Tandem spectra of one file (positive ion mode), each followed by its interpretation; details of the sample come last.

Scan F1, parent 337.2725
109.1008	100 C8H13+,
337.2715	100 C21H37O3+ precursor,
191.1790	95 C14H23+ (C7H14O3 lost),
319.2619	65 C21H35O2+ (H2O lost),
123.1166	63 C9H15+,
151.1477	61 C11H19+ (C10H18O3 lost),
149.1321	47 C11H17+ (C10H20O3 lost),
135.1164	42 C10H15+,
121.1007	40 C9H13+,
95.0850	39 C7H11+,
137.0958	30 C9H13O+,
301.2518	30 C21H33O+ (2 H2O lost),
179.1428	28 C12H19O+ (C9H18O2 lost),
137.1322	27 C10H17+,
125.0957	27 C8H13O+,
281.1300	26,
163.1479	23 C12H19+ (C9H18O3 lost),
111.1164	19 C8H15+,
107.0851	18 C8H11+,
320.3015	18,
177.1635	17 C13H21+ (C8H16O3 lost),
127.1114	16
ID: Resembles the [M+H]+ spectrum of 6-Oxocativic acid (CC1=CC(=O)C2C(C)(C)CCCC2(C)C1CCC(C)CC(=O)O, m/z 321.2424); the precursor differs by +CH4. So [M+H]+ of C21H36O3. Treat the relationship as a lead only. Observed at 849 s.

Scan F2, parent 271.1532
121.0644	100 C8H9O+ (C6H14O4 lost),
165.0906	47 C10H13O2+ (C4H10O3 lost),
133.0856	19 C6H13O3+ (C8H10O2 lost),
147.0801	8 C10H11O+ (C4H12O4 lost),
209.1166	8 C12H17O3+ (C2H6O2 lost),
93.0694	6 C7H9+ (C7H14O5 lost),
183.1013	3,
215.1425	2,
177.1118	2,
227.1275	2
ID: The ion is C14H23O5+. Observed at 873 s.

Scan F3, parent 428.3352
271.1533	100 C14H23O5+ (C10H23N lost),
165.0907	29 C10H13O2+,
121.0644	19 C8H9O+,
428.3349	17 C24H46NO5+ precursor,
133.0855	14,
209.1168	11 C12H17O3+,
277.2162	6,
383.2787	5 C22H39O5+ (C2H7N lost),
183.1016	3,
177.1121	3,
233.1912	3,
313.1752	2
ID: C24H46NO5+; most likely C24H42O5 as [M+NH4]+. No structure assigned. Class: Benzene and substituted derivatives. Observed at 878 s.
Structure candidates for C24H42O5 [M+NH4]+, most likely first: CCOCCOCCOCCOCCOc1ccc(C(C)(C)CC(C)(C)C)cc1 (30%) | not listed (70%)

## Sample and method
Species: Homo sapiens
MS platform: LTQ Orbitrap Velos
Study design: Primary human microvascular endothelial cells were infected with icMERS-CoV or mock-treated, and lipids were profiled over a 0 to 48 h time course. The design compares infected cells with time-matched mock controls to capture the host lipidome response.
Time: 12 h
Method: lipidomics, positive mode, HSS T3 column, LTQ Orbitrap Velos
Extract: MPLEx chloroform phase (lipids)
Treatment: mock infection
Material: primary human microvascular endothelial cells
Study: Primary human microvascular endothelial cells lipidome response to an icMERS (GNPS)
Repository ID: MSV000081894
